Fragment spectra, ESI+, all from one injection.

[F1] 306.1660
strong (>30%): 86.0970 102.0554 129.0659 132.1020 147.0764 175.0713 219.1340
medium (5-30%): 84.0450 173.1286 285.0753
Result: Ion C12H24N3O6+, likely [M+H]+ of C12H23N3O6; structure open. RT 1.0 min.
Peak formulas, by exact mass: 84.0450 C4H6NO+; 86.0970 C5H12N+; 102.0554 C4H8NO2+; 129.0659 C5H9N2O2+; 132.1020 C6H14NO2+; 147.0764 C5H11N2O3+; 173.1286 C8H17N2O2+; 175.0713 C6H11N2O4+; 219.1340 C9H19N2O4+ (loss of C3H5NO2)
Chance of each structure for C12H23N3O6 [M+H]+: Ser-Ser-Leu, CC(C)CC(NC(=O)C(CO)NC(=O)C(N)CO)C(=O)O 49%; Ser-Ser-Ile, CCC(C)C(NC(=O)C(CO)NC(=O)C(N)CO)C(=O)O 10%; none of these 41%

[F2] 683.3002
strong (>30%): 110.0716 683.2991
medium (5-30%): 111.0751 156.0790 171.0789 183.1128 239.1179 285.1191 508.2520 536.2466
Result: No annotation. RT 0.9 min.

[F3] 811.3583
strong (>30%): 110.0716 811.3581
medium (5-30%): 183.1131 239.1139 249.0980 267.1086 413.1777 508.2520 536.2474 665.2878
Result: Not annotated. RT 0.9 min.

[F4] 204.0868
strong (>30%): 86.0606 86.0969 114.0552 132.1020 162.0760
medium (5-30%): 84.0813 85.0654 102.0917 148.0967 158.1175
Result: The ion is C8H14NO5+. RT 0.7 min.
Peak formulas, by exact mass: 84.0813 C5H10N+; 85.0654 C5H9O+; 86.0606 C4H8NO+; 86.0969 C5H12N+; 102.0917 C5H12NO+; 114.0552 C5H8NO2+ (loss of C3H6O3); 132.1020 C6H14NO2+ (loss of C2O3); 148.0967 C6H14NO3+ (loss of C2O2); 162.0760 C6H12NO4+ (loss of C2H2O)

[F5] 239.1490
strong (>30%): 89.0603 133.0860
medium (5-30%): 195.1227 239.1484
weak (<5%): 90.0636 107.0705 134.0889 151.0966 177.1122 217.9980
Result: The ion is C10H23O6+. Possibly formed in the source. RT 0.8 min.
Peak formulas, by exact mass: 89.0603 C4H9O2+; 133.0860 C6H13O3+; 177.1122 C8H17O4+ (loss of C2H6O2); 195.1227 C8H19O5+ (loss of C2H4O); 239.1484 C10H23O6+ (precursor)

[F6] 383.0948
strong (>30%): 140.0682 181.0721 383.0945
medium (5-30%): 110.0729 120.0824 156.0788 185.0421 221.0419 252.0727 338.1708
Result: No confident match or formula. RT 1.0 min.

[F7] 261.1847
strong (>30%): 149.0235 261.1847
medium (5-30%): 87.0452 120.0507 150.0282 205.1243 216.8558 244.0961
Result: No annotation. RT 0.5 min.

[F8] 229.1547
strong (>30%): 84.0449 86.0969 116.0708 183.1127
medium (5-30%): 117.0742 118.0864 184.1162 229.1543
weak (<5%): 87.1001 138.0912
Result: Ion C11H21N2O3+, likely [M+H]+ of C11H20N2O3; structure open. RT 0.8 min.
Peak formulas, by exact mass: 84.0449 C4H6NO+; 86.0969 C5H12N+; 116.0708 C5H10NO2+; 118.0864 C5H12NO2+; 183.1127 C9H15N2O2+ (loss of C2H6O); 229.1543 C11H21N2O3+ (precursor)
Chance of each structure for C11H20N2O3 [M+H]+: Leucylproline, CC(C)CC(N)C(=O)N1CCCC1C(=O)O 7%; H-Ile-Pro-OH, CCC(C)C(N)C(=O)N1CCCC1C(=O)O 4%; none of these 89%

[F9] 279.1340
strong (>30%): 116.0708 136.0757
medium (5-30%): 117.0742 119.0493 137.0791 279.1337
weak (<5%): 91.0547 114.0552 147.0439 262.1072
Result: Putatively tyrosyl-proline (C14H18N2O4, [M+H]+): O=C(C(N)Cc1ccc(O)cc1)N1CCCC1C(=O)O. RT 0.7 min.
Peak formulas, by exact mass: 91.0547 C7H7+ benzyl/tropylium; 114.0552 C5H8NO2+; 116.0708 C5H10NO2+; 119.0493 C8H7O+; 136.0757 C8H10NO+ tyrosine immonium; 147.0439 C9H7O2+; 262.1072 C14H16NO4+ (loss of NH3); 279.1337 C14H19N2O4+ (precursor)

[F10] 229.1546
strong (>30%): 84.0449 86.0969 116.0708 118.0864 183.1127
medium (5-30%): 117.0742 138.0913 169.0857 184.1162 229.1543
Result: Ion C11H21N2O3+, likely [M+H]+ of C11H20N2O3; structure open. RT 0.9 min.
Peak formulas, by exact mass: 84.0449 C4H6NO+; 86.0969 C5H12N+; 116.0708 C5H10NO2+; 118.0864 C5H12NO2+; 138.0913 C8H12NO+ (loss of C3H9NO2); 169.0857 C9H13O3+ (loss of C2H8N2); 183.1127 C9H15N2O2+ (loss of C2H6O); 229.1543 C11H21N2O3+ (precursor)

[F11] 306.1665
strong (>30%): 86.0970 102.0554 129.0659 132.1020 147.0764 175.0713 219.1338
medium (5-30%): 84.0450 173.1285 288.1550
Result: Ion C12H24N3O6+, likely [M+H]+ of C12H23N3O6; structure open. RT 0.6 min.
Peak formulas, by exact mass: 84.0450 C4H6NO+; 86.0970 C5H12N+; 102.0554 C4H8NO2+; 129.0659 C5H9N2O2+; 132.1020 C6H14NO2+; 147.0764 C5H11N2O3+; 173.1285 C8H17N2O2+; 175.0713 C6H11N2O4+; 219.1338 C9H19N2O4+ (loss of C3H5NO2); 288.1550 C12H22N3O5+ (loss of H2O)
Chance of each structure for C12H23N3O6 [M+H]+: Ser-Ser-Leu, CC(C)CC(NC(=O)C(CO)NC(=O)C(N)CO)C(=O)O 49%; Ser-Ser-Ile, CCC(C)C(NC(=O)C(CO)NC(=O)C(N)CO)C(=O)O 10%; none of these 41%

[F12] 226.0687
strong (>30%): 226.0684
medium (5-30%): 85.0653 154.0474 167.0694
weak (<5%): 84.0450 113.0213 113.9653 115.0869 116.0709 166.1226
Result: Ion C8H13NNaO5+, likely [M+Na]+ of C8H13NO5; structure open. Another ion of the same compound would help confirm this. RT 0.7 min.
Peak formulas, by exact mass: 84.0450 C4H6NO+; 85.0653 C5H9O+; 113.0213 C3H6NaO3+; 116.0709 C5H10NO2+; 154.0474 C5H9NNaO3+ (loss of C3H4O2); 226.0684 C8H13NNaO5+ (precursor)

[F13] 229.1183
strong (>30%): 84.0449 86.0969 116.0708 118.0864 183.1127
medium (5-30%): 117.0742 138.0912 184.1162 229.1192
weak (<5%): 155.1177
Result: Ion C10H17N2O4+, likely [M+H]+ of C10H16N2O4; structure open. RT 0.8 min.
Peak formulas, by exact mass: 84.0449 C4H6NO+; 86.0969 C5H12N+; 116.0708 C5H10NO2+; 118.0864 C5H12NO2+; 138.0912 C8H12NO+ (loss of C2H5NO3); 155.1177 C8H15N2O+ (loss of C2H2O3); 183.1127 C9H15N2O2+ (loss of CH2O2); 229.1192 C10H17N2O4+ (precursor)
Chance of each structure for C10H16N2O4 [M+H]+: Pyroglutamylvaline, CC(C)C(NC(=O)C1CCC(=O)N1)C(=O)O 23%; Hydroxyprolyl-Proline, O=C(O)C1CCCN1C(=O)C1CC(O)CN1 3%; CC(C)C(N)C(=O)N1C(=O)CCC1C(=O)O 3%; none of these 71%

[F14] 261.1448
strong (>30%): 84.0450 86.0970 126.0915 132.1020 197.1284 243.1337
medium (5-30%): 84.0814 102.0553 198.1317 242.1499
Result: Ion C11H21N2O5+, likely [M+H]+ of C11H20N2O5; structure open. Class: Carboxylic acids and derivatives. RT 0.7 min.
Peak formulas, by exact mass: 84.0450 C4H6NO+; 84.0814 C5H10N+; 86.0970 C5H12N+; 102.0553 C4H8NO2+; 126.0915 C7H12NO+; 132.1020 C6H14NO2+; 197.1284 C10H17N2O2+ (loss of CH2O2 + H2O); 243.1337 C11H19N2O4+ (loss of H2O)
Chance of each structure for C11H20N2O5 [M+H]+: glutamylisoleucine, CCC(C)C(NC(=O)C(N)CCC(=O)O)C(=O)O 43%; Glu-Leu, CC(C)CC(NC(=O)C(N)CCC(=O)O)C(=O)O 3%; gamma-Glu-Ile, CCC(C)C(NC(=O)CCC(N)C(=O)O)C(=O)O 3%; none of these 51%

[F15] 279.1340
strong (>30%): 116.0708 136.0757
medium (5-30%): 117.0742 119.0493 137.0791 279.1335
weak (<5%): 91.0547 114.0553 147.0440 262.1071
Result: C14H18N2O4, seen as [M+H]+. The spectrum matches tyrosyl-proline, NC(Cc1ccc(O)cc1)C(=O)N1CCCC1C(=O)O (MSI level 2). RT 0.6 min.
Peak formulas, by exact mass: 91.0547 C7H7+ benzyl/tropylium; 114.0553 C5H8NO2+; 116.0708 C5H10NO2+; 119.0493 C8H7O+; 136.0757 C8H10NO+ tyrosine immonium; 147.0440 C9H7O2+; 262.1071 C14H16NO4+ (loss of NH3); 279.1335 C14H19N2O4+ (precursor)

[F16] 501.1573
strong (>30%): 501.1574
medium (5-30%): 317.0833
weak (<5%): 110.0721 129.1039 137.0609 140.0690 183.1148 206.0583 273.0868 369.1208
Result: Not annotated. RT 0.8 min.

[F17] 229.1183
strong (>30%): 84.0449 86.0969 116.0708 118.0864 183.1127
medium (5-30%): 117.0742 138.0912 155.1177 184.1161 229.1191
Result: C10H16N2O4, [M+H]+: Pyroglutamylvaline or an isomer (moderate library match). CC(C)C(NC(=O)C1CCC(=O)N1)C(=O)O. RT 0.9 min.
Peak formulas, by exact mass: 84.0449 C4H6NO+; 86.0969 C5H12N+; 116.0708 C5H10NO2+; 118.0864 C5H12NO2+; 138.0912 C8H12NO+ (loss of C2H5NO3); 155.1177 C8H15N2O+ (loss of C2H2O3); 183.1127 C9H15N2O2+ (loss of CH2O2); 229.1191 C10H17N2O4+ (precursor)

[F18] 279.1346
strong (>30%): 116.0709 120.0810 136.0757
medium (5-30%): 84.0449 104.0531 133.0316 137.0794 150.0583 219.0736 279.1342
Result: Formula C14H18N2O4, ion [M+H]+. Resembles tyrosyl-proline (NC(Cc1ccc(O)cc1)C(=O)N1CCCC1C(=O)O) but not peak for peak; possibly an isomer. RT 0.5 min.
Peak formulas, by exact mass: 84.0449 C4H6NO+; 116.0709 C5H10NO2+; 120.0810 C8H10N+; 136.0757 C8H10NO+; 279.1342 C14H19N2O4+ (precursor)

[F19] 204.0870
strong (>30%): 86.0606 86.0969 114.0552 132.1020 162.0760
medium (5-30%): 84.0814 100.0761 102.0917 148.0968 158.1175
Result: The ion is C8H14NO5+. RT 0.6 min.
Peak formulas, by exact mass: 84.0814 C5H10N+; 86.0606 C4H8NO+; 86.0969 C5H12N+; 100.0761 C5H10NO+; 102.0917 C5H12NO+; 114.0552 C5H8NO2+ (loss of C3H6O3); 132.1020 C6H14NO2+ (loss of C2O3); 148.0968 C6H14NO3+ (loss of C2O2); 162.0760 C6H12NO4+ (loss of C2H2O)

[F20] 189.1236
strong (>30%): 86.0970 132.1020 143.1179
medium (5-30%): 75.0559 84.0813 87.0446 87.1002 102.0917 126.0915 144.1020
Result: Ion C8H17N2O3+, likely [M+H]+ of C8H16N2O3; structure open. RT 0.6 min.
Peak formulas, by exact mass: 75.0559 C2H7N2O+; 84.0813 C5H10N+; 86.0970 C5H12N+; 87.0446 C4H7O2+; 102.0917 C5H12NO+ (loss of C3H5NO2); 126.0915 C7H12NO+ (loss of CH5NO2); 132.1020 C6H14NO2+ (loss of C2H3NO); 143.1179 C7H15N2O+ (loss of CH2O2); 144.1020 C7H14NO2+ (loss of CH3NO)
Chance of each structure for C8H16N2O3 [M+H]+: Gly-Ile, CCC(C)C(NC(=O)CN)C(=O)O 15%; Gly-Leu, CC(C)CC(NC(=O)CN)C(=O)O 12%; none of these 73%

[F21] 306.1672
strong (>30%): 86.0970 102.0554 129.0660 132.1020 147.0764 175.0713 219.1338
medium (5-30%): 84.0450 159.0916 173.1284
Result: Ion C12H24N3O6+, likely [M+H]+ of C12H23N3O6; structure open. RT 0.9 min.
Peak formulas, by exact mass: 84.0450 C4H6NO+; 86.0970 C5H12N+; 102.0554 C4H8NO2+; 129.0660 C5H9N2O2+; 132.1020 C6H14NO2+; 147.0764 C5H11N2O3+; 159.0916 C10H11N2+; 173.1284 C8H17N2O2+; 175.0713 C6H11N2O4+; 219.1338 C9H19N2O4+ (loss of C3H5NO2)
Chance of each structure for C12H23N3O6 [M+H]+: Ser-Ser-Leu, CC(C)CC(NC(=O)C(CO)NC(=O)C(N)CO)C(=O)O 14%; Ser-Ser-Ile, CCC(C)C(NC(=O)C(CO)NC(=O)C(N)CO)C(=O)O 7%; none of these 79%

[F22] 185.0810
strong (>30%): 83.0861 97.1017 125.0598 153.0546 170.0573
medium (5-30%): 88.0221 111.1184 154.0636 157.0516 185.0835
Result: Ion C9H13O4+, likely [M+H]+ of C9H12O4; structure open. RT 0.5 min.
Peak formulas, by exact mass: 83.0861 C6H11+; 97.1017 C7H13+ (loss of C2O4); 125.0598 C7H9O2+ (loss of C2H4O2); 153.0546 C8H9O3+ (loss of CH4O); 170.0573 C8H10O4+•

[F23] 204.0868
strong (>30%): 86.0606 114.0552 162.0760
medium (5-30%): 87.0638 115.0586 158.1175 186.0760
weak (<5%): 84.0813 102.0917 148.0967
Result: The ion is C8H14NO5+. Class: Carboxylic acids and derivatives. RT 0.8 min.
Peak formulas, by exact mass: 86.0606 C4H8NO+; 102.0917 C5H12NO+; 114.0552 C5H8NO2+ (loss of C3H6O3); 162.0760 C6H12NO4+ (loss of C2H2O); 186.0760 C8H12NO4+ (loss of H2O)

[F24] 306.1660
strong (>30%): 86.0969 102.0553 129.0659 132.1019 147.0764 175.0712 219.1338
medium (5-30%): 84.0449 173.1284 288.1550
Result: Ion C12H24N3O6+, likely [M+H]+ of C12H23N3O6; structure open. RT 0.7 min.
Peak formulas, by exact mass: 84.0449 C4H6NO+; 86.0969 C5H12N+; 102.0553 C4H8NO2+; 129.0659 C5H9N2O2+; 132.1019 C6H14NO2+; 147.0764 C5H11N2O3+; 173.1284 C8H17N2O2+; 175.0712 C6H11N2O4+; 219.1338 C9H19N2O4+ (loss of C3H5NO2); 288.1550 C12H22N3O5+ (loss of H2O)
Chance of each structure for C12H23N3O6 [M+H]+: Ser-Ser-Leu, CC(C)CC(NC(=O)C(CO)NC(=O)C(N)CO)C(=O)O 49%; Ser-Ser-Ile, CCC(C)C(NC(=O)C(CO)NC(=O)C(N)CO)C(=O)O 10%; none of these 41%

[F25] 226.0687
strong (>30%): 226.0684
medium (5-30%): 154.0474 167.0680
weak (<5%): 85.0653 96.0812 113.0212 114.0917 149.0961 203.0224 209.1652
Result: Ion C8H13NNaO5+, likely [M+Na]+ of C8H13NO5; structure open. Class: Carboxylic acids and derivatives. Another ion of the same compound would help confirm this. RT 0.9 min.
Peak formulas, by exact mass: 85.0653 C5H9O+; 96.0812 C6H10N+; 113.0212 C3H6NaO3+; 114.0917 C6H12NO+; 154.0474 C5H9NNaO3+ (loss of C3H4O2); 167.0680 C7H12NaO3+ (loss of CHNO2); 226.0684 C8H13NNaO5+ (precursor)

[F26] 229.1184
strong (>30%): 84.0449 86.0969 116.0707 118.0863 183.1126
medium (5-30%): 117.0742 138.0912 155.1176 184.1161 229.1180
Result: C10H16N2O4, [M+H]+: Pyroglutamylvaline or an isomer (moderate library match). CC(C)C(NC(=O)C1CCC(=O)N1)C(=O)O. RT 1.0 min.
Peak formulas, by exact mass: 84.0449 C4H6NO+; 86.0969 C5H12N+; 116.0707 C5H10NO2+; 118.0863 C5H12NO2+; 138.0912 C8H12NO+ (loss of C2H5NO3); 155.1176 C8H15N2O+ (loss of C2H2O3); 183.1126 C9H15N2O2+ (loss of CH2O2); 229.1180 C10H17N2O4+ (precursor)

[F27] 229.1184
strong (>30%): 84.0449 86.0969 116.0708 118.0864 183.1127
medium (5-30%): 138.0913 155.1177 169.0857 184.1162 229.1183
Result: Tentative: Pyroglutamylvaline (C10H16N2O4, [M+H]+), O=C(NC(C(=O)O)C(C)C)C1CCC(=O)N1, or a close isomer. RT 0.7 min.
Peak formulas, by exact mass: 84.0449 C4H6NO+; 86.0969 C5H12N+; 116.0708 C5H10NO2+; 118.0864 C5H12NO2+; 138.0913 C8H12NO+ (loss of C2H5NO3); 155.1177 C8H15N2O+ (loss of C2H2O3); 183.1127 C9H15N2O2+ (loss of CH2O2); 229.1183 C10H17N2O4+ (precursor)

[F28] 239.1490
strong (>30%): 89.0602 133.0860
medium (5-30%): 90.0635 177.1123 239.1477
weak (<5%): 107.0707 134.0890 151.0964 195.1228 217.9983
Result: The ion is C10H23O6+. Class: Organooxygen compounds. Possibly formed in the source. RT 0.9 min.
Peak formulas, by exact mass: 89.0602 C4H9O2+; 133.0860 C6H13O3+; 177.1123 C8H17O4+ (loss of C2H6O2); 195.1228 C8H19O5+ (loss of C2H4O); 239.1477 C10H23O6+ (precursor)

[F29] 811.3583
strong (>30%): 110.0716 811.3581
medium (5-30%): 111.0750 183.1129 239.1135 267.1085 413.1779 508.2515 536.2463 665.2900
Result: No annotation. RT 0.8 min.

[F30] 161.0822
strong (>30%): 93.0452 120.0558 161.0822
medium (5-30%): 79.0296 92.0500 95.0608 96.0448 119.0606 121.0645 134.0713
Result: The ion is C8H9N4+. RT 0.5 min.
Peak formulas, by exact mass: 79.0296 C4H3N2+ (loss of C4H6N2); 92.0500 C6H6N+ (loss of C2H3N3); 93.0452 C5H5N2+ (loss of C3H4N2); 95.0608 C5H7N2+ (loss of C3H2N2); 119.0606 C7H7N2+ (loss of CH2N2); 120.0558 C6H6N3+ (loss of C2H3N); 121.0645 C6H7N3+•; 134.0713 C7H8N3+ (loss of HCN); 161.0822 C8H9N4+ (precursor)

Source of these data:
Species named by the depositors: Homo sapiens
Instrument: Q Exactive
Preparation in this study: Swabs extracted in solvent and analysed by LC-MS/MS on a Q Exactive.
Area: driver
Material: car surface swab
Project: MS Group 3 through 3
Accession: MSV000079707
